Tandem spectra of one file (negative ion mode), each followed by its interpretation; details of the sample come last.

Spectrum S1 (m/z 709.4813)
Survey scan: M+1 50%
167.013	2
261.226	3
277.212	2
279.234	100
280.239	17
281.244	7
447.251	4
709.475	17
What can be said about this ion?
[M-H]- of *OCC(COP(=O)(O)OC)O* with * = 2 chains, 36:4 in total, C40H71O8P; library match, given at the level the spectrum supports. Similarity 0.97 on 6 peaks. RT 233 s. CE 20.

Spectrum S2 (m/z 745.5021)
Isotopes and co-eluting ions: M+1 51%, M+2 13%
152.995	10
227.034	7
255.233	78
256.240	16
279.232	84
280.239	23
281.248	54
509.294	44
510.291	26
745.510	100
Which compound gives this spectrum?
Assigned ions: 281.248 C18H33O2-, 279.232 C18H31O2-, 255.233 C16H31O2-. [M-H]- of PG 16:0_18:2, C40H75O10P (rule-based lipid annotation). RT 233 s. CE 20.

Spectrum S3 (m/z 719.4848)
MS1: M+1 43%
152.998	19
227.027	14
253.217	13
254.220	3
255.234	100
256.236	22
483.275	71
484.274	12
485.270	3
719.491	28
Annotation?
Assigned ions: 483.275 C22H44O9P-, 255.234 C16H31O2-. C38H72O10P-; most likely C38H73O10P as [M-H]-. No structure assigned. Estimated probability 0.99. RT 234 s. CE 20.

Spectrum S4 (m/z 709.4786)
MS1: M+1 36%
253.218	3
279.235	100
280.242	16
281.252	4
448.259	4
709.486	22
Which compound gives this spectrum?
C40H71O8P, seen as [M-H]-: *OCC(COP(=O)(O)OC)O* with * = 2 chains, 36:4 in total. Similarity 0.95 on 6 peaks. RT 234 s. CE 20.

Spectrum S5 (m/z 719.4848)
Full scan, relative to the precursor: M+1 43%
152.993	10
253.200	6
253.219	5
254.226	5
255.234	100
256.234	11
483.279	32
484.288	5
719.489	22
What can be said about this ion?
C38H72O10P-; most likely C38H73O10P as [M-H]-. No structure assigned. Class: Glycerophospholipids. Estimated probability 0.97. RT 234 s. CE 20.

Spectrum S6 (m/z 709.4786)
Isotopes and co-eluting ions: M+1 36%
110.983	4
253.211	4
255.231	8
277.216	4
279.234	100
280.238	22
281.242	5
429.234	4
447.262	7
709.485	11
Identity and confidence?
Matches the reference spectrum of *OCC(COP(=O)(O)OC)O* with * = 2 chains, 36:4 in total: C40H71O8P, ion [M-H]-. Only the total of carbons and double bonds is known. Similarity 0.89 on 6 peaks. RT 235 s. CE 20.

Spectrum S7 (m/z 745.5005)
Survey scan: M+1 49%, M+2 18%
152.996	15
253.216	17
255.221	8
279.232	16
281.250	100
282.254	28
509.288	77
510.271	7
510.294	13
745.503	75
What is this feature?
Assigned ions: 509.288 C24H46O9P-, 279.232 C18H31O2-, 253.216 C16H29O2-. phosphatidylglycerol (or its isomer BMP); PG 16:1_18:1; C40H75O10P; [M-H]-. RT 235 s. CE 20.

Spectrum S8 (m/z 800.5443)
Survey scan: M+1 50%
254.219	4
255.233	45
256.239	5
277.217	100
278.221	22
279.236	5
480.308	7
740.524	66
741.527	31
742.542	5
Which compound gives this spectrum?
Fragments are those of a phosphatidylcholine. Mass fits PC 16:0_18:3, C42H78NO8P, as [M+HCOO]-. RT 235 s. CE 20.

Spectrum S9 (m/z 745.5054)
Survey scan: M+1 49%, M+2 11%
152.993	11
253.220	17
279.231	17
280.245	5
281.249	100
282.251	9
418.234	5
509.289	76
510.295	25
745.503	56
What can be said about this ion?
Fragment formulas: 509.289 C24H46O9P-, 281.249 C18H33O2-. Best ion formula, uncertain: C40H74O10P-. RT 235 s. CE 20.

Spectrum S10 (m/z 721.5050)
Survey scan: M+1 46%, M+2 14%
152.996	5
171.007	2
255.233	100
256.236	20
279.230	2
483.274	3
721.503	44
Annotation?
[M-H]- of PG 16:0_16:0, C38H75O10P (rule-based lipid annotation). RT 236 s. CE 20.

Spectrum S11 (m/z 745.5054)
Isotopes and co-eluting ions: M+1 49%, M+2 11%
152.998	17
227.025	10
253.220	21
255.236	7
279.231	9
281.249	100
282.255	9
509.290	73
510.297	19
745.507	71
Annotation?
Fragments: 509.290 C24H46O9P-, 281.249 C18H33O2-, 279.231 C18H31O2-. Best ion formula, uncertain: C40H74O10P-. RT 236 s. CE 20.

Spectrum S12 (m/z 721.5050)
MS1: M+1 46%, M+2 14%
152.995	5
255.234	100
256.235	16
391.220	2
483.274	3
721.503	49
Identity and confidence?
Head-group and chain ions give phosphatidylglycerol (or its isomer BMP): PG 16:0_16:0, C38H75O10P, [M-H]-. The spectrum gives chain length, not branching or attachment site. RT 236 s. CE 20.

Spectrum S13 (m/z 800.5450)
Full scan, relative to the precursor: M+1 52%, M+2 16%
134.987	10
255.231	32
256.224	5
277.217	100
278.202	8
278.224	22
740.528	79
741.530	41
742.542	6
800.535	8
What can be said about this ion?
Fragments are those of a phosphatidylcholine. Mass fits PC 16:0_18:3, C42H78NO8P, as [M+HCOO]-. RT 237 s. CE 20.

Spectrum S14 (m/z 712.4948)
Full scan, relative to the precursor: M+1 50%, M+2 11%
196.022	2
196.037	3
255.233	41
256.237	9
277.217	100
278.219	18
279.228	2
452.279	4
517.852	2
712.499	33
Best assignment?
Fragment formulas: 277.217 C18H29O2-, 255.233 C16H31O2-. [M-H]- of PE 16:0_18:3, C39H72NO8P (rule-based lipid annotation). RT 238 s. CE 20.

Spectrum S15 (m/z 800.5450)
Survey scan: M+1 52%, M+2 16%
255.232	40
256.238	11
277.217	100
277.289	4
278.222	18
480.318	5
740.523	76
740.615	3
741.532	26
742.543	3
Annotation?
Main product ions: 740.523 C41H75NO8P-, 277.217 C18H29O2-, 255.232 C16H31O2-. Head-group and chain ions give phosphatidylcholine: PC 16:0_18:3, C42H78NO8P, [M+HCOO]-. Chain lengths come from the fragments; sn-positions and double-bond positions are open. RT 238 s. CE 20.

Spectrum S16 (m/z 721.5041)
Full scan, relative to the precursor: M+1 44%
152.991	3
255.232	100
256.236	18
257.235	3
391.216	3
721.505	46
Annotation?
Lipid PG 16:0_16:0 (C38H75O10P, [M-H]-), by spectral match. The spectrum gives chain length, not branching or attachment site. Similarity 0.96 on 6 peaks. RT 238 s. CE 20.

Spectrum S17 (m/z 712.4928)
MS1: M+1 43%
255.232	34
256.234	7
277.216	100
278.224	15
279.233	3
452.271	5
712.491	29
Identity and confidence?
Assigned ions: 277.216 C18H29O2-, 255.232 C16H31O2-. C39H71NO8P-; most likely C39H72NO8P as [M-H]-. No structure assigned. Class: Glycerophospholipids. Estimated probability 1.00. RT 239 s. CE 20.

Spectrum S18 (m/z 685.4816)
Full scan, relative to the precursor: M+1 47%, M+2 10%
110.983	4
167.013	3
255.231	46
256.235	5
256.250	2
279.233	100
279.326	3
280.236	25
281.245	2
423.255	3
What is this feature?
Assigned ions: 279.233 C18H31O2-, 255.231 C16H31O2-. C38H70O8P-; most likely C38H71O8P as [M-H]-. No structure assigned. Estimated probability 1.00. RT 239 s. CE 20.
Possible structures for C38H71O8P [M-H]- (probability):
CCCCCC=CCC=CCCCCCCCC(=O)OCC(COP(=O)(O)OC)OC(=O)CCCCCCCCCCCCCCC (in silico): 13%
CCCCCCC=CCCCCCCCC(=O)OCC(COP(=O)(O)OC)OC(=O)CCCCCCCC=CCCCCCCCC: 11%
CCCCCCCC=CCCCCCCCC(=O)OCC(COP(=O)(O)OC)OC(=O)CCCCCCCC=CCCCCCCC: 4%
other: 72%

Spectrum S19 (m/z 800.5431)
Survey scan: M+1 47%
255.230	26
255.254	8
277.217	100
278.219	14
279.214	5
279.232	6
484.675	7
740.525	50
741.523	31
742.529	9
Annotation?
C43H79NO10P-; most likely C42H78NO8P as [M+HCOO]-. No structure assigned. Estimated probability 0.99. RT 239 s. CE 20.

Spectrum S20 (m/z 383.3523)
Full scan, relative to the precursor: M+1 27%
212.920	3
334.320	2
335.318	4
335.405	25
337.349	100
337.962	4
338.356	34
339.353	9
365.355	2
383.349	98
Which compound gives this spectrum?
Ion formula C24H47O3-; adduct and structure open. Estimated probability 1.00. RT 240 s. CE 20.

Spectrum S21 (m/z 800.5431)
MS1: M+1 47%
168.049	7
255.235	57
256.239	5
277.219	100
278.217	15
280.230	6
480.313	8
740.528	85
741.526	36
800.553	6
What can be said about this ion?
[M+HCOO]- of PC 16:0_18:3, C42H78NO8P (rule-based lipid annotation). Chain lengths come from the fragments; sn-positions and double-bond positions are open. RT 240 s. CE 20.

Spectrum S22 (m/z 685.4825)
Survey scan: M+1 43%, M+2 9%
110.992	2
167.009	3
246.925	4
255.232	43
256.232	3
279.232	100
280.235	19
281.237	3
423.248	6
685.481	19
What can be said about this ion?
Fragment formulas: 423.248 C20H40O7P-, 279.232 C18H31O2-, 255.232 C16H31O2-. C38H70O8P-; most likely C38H71O8P as [M-H]-. No structure assigned. Estimated probability 0.99. RT 241 s. CE 20.
Possible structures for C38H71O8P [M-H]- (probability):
CCCCCC=CCC=CCCCCCCCC(=O)OCC(COP(=O)(O)OC)OC(=O)CCCCCCCCCCCCCCC (in silico): 13%
CCCCCCC=CCCCCCCCC(=O)OCC(COP(=O)(O)OC)OC(=O)CCCCCCCC=CCCCCCCCC: 11%
CCCCCCCC=CCCCCCCCC(=O)OCC(COP(=O)(O)OC)OC(=O)CCCCCCCC=CCCCCCCC: 4%
other: 72%

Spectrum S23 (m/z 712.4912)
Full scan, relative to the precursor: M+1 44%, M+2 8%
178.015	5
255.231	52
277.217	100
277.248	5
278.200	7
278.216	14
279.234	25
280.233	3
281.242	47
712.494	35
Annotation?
[M-H]- of PE 16:0_18:3, C39H72NO8P (rule-based lipid annotation). Double-bond positions are not determined. RT 242 s. CE 20.

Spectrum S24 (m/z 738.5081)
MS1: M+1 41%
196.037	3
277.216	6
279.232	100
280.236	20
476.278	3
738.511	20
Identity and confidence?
PE 18:2_18:2, C41H74NO8P, [M-H]-; phosphatidylethanolamine by its class-specific fragments. RT 242 s. CE 20.

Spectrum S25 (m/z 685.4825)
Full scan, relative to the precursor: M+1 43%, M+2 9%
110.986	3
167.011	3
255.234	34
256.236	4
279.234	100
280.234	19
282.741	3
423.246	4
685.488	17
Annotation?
C38H70O8P-; most likely C38H71O8P as [M-H]-. No structure assigned. Estimated probability 1.00. RT 242 s. CE 20.
Possible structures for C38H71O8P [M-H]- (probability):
CCCCCC=CCC=CCCCCCCCC(=O)OCC(COP(=O)(O)OC)OC(=O)CCCCCCCCCCCCCCC (in silico): 13%
CCCCCCC=CCCCCCCCC(=O)OCC(COP(=O)(O)OC)OC(=O)CCCCCCCC=CCCCCCCCC: 11%
CCCCCCCC=CCCCCCCCC(=O)OCC(COP(=O)(O)OC)OC(=O)CCCCCCCC=CCCCCCCC: 4%
other: 72%

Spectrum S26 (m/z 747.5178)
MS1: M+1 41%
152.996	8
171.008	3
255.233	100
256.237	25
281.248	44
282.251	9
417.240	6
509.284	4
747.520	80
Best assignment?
Level 3: PG 16:0_18:1 | C40H77O10P | [M-H]-. Double-bond positions are not determined. RT 242 s. CE 20.

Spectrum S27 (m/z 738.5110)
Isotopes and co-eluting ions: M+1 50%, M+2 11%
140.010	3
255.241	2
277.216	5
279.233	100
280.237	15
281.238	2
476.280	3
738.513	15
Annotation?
Assigned ions: 279.233 C18H31O2-, 277.216 C18H29O2-. C41H73NO8P-; most likely C41H74NO8P as [M-H]-. No structure assigned. Estimated probability 1.00. RT 243 s. CE 20.

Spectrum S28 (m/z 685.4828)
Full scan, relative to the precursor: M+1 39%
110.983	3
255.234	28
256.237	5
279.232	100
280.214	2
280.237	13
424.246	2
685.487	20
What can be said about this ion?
C38H70O8P-; most likely C38H71O8P as [M-H]-. No structure assigned. Estimated probability 1.00. RT 243 s. CE 20.
Possible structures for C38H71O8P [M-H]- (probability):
CCCCCC=CCC=CCCCCCCCC(=O)OCC(COP(=O)(O)OC)OC(=O)CCCCCCCCCCCCCCC (in silico): 13%
CCCCCCC=CCCCCCCCC(=O)OCC(COP(=O)(O)OC)OC(=O)CCCCCCCC=CCCCCCCCC: 11%
CCCCCCCC=CCCCCCCCC(=O)OCC(COP(=O)(O)OC)OC(=O)CCCCCCCC=CCCCCCCC: 4%
other: 72%

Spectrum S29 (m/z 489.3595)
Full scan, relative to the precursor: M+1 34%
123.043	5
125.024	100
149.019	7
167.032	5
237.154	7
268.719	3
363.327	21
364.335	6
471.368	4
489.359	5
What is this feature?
Main product ions: 363.327 C24H43O2-, 125.024 C6H5O3-. Ion formula C30H49O5-; adduct and structure open. Estimated probability 0.90. RT 244 s. CE 20.

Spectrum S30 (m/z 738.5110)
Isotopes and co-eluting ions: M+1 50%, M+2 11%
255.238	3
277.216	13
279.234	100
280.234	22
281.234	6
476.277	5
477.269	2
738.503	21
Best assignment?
Fragments: 476.277 C23H43NO7P-, 279.234 C18H31O2-, 277.216 C18H29O2-. C41H73NO8P-; most likely C41H74NO8P as [M-H]-. No structure assigned. Estimated probability 0.99. RT 244 s. CE 20.

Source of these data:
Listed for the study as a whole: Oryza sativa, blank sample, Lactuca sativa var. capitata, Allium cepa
MS platform: Waters Xevo G2 Q-Tof
Sample: tissue: leaf, stem; cultivar: Fresh red; organism: Allium cepa; growth med: soil (promix and vermiculite)
Study: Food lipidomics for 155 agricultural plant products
